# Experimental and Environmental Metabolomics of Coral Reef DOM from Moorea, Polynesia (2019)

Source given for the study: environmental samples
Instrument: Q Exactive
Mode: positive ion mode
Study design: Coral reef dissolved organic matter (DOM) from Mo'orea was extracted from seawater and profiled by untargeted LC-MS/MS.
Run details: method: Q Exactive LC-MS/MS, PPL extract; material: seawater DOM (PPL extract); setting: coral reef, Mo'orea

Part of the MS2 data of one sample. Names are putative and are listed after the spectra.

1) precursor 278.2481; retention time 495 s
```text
163.1120/4% [C11H15O+ (C7H17N lost)]
174.9527/21%
233.1903/100% [C16H25O+ (C2H7N lost)]
278.2482/51% [C18H32NO+ (precursor)]
```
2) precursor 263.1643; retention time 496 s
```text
119.0857/17% [C9H11+ (C7H12O3 lost)]
133.1013/16% [C10H13+ (C6H10O3 lost)]
161.0963/19% [C11H13O+ (C5H10O2 lost)]
189.0911/20% [C12H13O2+ (C4H10O lost)]
203.1068/45% [C13H15O2+ (C3H8O lost)]
203.1434/16% [C14H19O+ (C2H4O2 lost)]
217.1228/31% [C14H17O2+ (C2H6O lost)]
245.1178/36%
245.1542/33% [C16H21O2+ (H2O lost)]
263.1647/100% [C16H23O3+ (precursor)]
```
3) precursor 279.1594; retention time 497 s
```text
149.0243/27% [C8H5O3+ (C8H18O lost)]
159.1174/23% [C12H15+ (C4H8O4 lost)]
173.1326/24% [C13H17+ (C3H6O4 lost)]
191.1067/24% [C12H15O2+ (C4H8O2 lost)]
219.1382/40% [C14H19O2+ (C2H4O2 lost)]
223.0969/24% [C12H15O4+ (C4H8 lost)]
233.1539/100% [C15H21O2+ (CH2O2 lost)]
234.1938/34%
261.1490/92% [C16H21O3+ (H2O lost)]
279.1595/75% [C16H23O4+ (precursor)]
```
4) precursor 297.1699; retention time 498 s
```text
109.0650/28% [C7H9O+ (C9H16O4 lost)]
151.0755/16% [C9H11O2+ (C7H14O3 lost)]
165.1277/27% [C11H17O+ (C5H8O4 lost)]
193.1225/100% [C12H17O2+ (C4H8O3 lost)]
223.0963/14% [C12H15O4+ (C4H10O lost)]
233.1538/31% [C15H21O2+ (CH2O2 + H2O lost)]
243.1382/17% [C16H19O2+ (3 H2O lost)]
251.1640/14% [C15H23O3+ (CH2O2 lost)]
261.1489/74% [C16H21O3+ (2 H2O lost)]
279.1598/26% [C16H23O4+ (H2O lost)]
```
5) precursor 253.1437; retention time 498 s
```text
107.0856/9% [C8H11+ (C6H10O4 lost)]
109.0649/13% [C7H9O+ (C7H12O3 lost)]
127.0755/13% [C7H11O2+ (C7H10O2 lost)]
151.0757/12% [C9H11O2+ (C5H10O2 lost)]
169.0863/9% [C9H13O3+ (C5H8O lost)]
179.0705/22% [C10H11O3+ (C4H10O lost)]
197.0810/53% [C10H13O4+ (C4H8 lost)]
207.1382/88% [C13H19O2+ (CH2O2 lost)]
235.1328/16% [C14H19O3+ (H2O lost)]
253.1434/100% [C14H21O4+ (precursor)]
```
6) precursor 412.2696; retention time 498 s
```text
81.0702/5% [C6H9+]
85.0286/11% [C4H5O2+]
93.0701/7% [C7H9+]
95.0856/6% [C7H11+]
107.0857/6% [C8H11+]
121.1013/7% [C9H13+]
236.1496/100% [C10H22NO5+ (C12H16O lost)]
377.1965/10%
394.2597/9% [C22H36NO5+ (H2O lost)]
412.2698/33% [C22H38NO6+ (precursor)]
```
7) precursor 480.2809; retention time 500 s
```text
81.0701/11% [C6H9+]
89.0599/7% [C4H9O2+]
99.0442/100% [C5H7O2+]
99.0806/12% [C6H11O+]
143.1068/6% [C8H15O2+]
187.1331/5% [C10H19O3+]
215.1277/8% [C11H19O4+]
259.1539/13% [C13H23O5+]
357.1914/7%
```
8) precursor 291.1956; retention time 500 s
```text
95.0855/14% [C7H11+ (C11H16O3 lost)]
107.0856/17% [C8H11+ (C10H16O3 lost)]
135.0805/14% [C9H11O+ (C9H16O2 lost)]
145.1014/18% [C11H13+ (C7H14O3 lost)]
159.1170/15% [C12H15+ (C6H12O3 lost)]
171.1169/15% [C13H15+ (C5H12O3 lost)]
245.1539/16% [C16H21O2+ (C2H6O lost)]
273.1490/18%
273.1852/30% [C18H25O2+ (H2O lost)]
291.1956/100% [C18H27O3+ (precursor)]
```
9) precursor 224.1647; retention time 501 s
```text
152.1071/4% [C9H14NO+ (C4H8O lost)]
163.0994/4%
164.1071/25% [C10H14NO+ (C3H8O lost)]
178.1226/6% [C11H16NO+ (C2H6O lost)]
206.1541/78% [C13H20NO+ (H2O lost)]
224.1647/100% [C13H22NO2+ (precursor)]
```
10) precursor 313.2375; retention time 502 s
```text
81.0702/39% [C6H9+]
85.1014/100% [C6H13+]
93.0700/32% [C7H9+]
95.0857/55% [C7H11+]
113.0962/99% [C7H13O+]
121.1013/45% [C9H13+ (C9H20O4 lost)]
139.1119/30% [C9H15O+ (C9H18O3 lost)]
165.1275/33% [C11H17O+ (C7H16O3 lost)]
277.2166/60% [C18H29O2+ (2 H2O lost)]
295.2270/95% [C18H31O3+ (H2O lost)]
```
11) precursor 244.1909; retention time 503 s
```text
81.0701/6% [C6H9+ (C7H17NO3 lost)]
83.0857/8% [C6H11+ (C7H15NO3 lost)]
93.0700/7% [C7H9+ (C6H17NO3 lost)]
107.0857/7% [C8H11+ (C5H15NO3 lost)]
149.1327/29% [C11H17+ (C2H9NO3 lost)]
159.1171/6% [C12H15+ (CH11NO3 lost)]
166.1591/21% [C11H20N+ (C2H6O3 lost)]
167.1432/13% [C11H19O+ (C2H7NO2 lost)]
194.1541/11% [C12H20NO+ (CH6O2 lost)]
212.1647/100% [C12H22NO2+ (CH4O lost)]
```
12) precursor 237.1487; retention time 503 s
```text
83.0494/25% [C5H7O+ (C9H14O2 lost)]
107.0856/30% [C8H11+ (C6H10O3 lost)]
109.1013/28% [C8H13+ (C6H8O3 lost)]
149.1327/34% [C11H17+ (C3H4O3 lost)]
159.1170/26% [C12H15+ (C2H6O3 lost)]
177.1275/36% [C12H17O+ (C2H4O2 lost)]
179.1068/71% [C11H15O2+ (C3H6O lost)]
195.1382/69% [C12H19O2+ (C2H2O lost)]
219.1382/29% [C14H19O2+ (H2O lost)]
237.1487/100% [C14H21O3+ (precursor)]
```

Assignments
1 (278.2481): Composition C18H32NO+; not identified further. Class: Benzene and substituted derivatives.
2 (263.1643): Composition C16H23O3+; not identified further.
3 (279.1594): Composition C16H23O4+; not identified further.
4 (297.1699): Composition C16H25O5+; not identified further.
5 (253.1437): C14H21O4+; most likely C14H20O4 as [M+H]+. No structure assigned.
6 (412.2696): Composition C22H38NO6+; not identified further.
7 (480.2809): C22H42NO10+; most likely C22H38O10 as [M+NH4]+. No structure assigned.
8 (291.1956): Composition C18H27O3+; not identified further.
9 (224.1647): C13H22NO2+; most likely C13H21NO2 as [M+H]+. No structure assigned.
10 (313.2375): Composition C18H33O4+; not identified further.
Chance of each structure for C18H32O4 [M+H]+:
10,12-dioxooctadecanoic acid, CCCCCCC(=O)CC(=O)CCCCCCCCC(=O)O: 0.13
not listed: 0.87
11 (244.1909): C13H26NO3+; most likely C13H25NO3 as [M+H]+. No structure assigned. Class: Fatty Acyls.
12 (237.1487): C14H21O3+; most likely C14H20O3 as [M+H]+. No structure assigned.
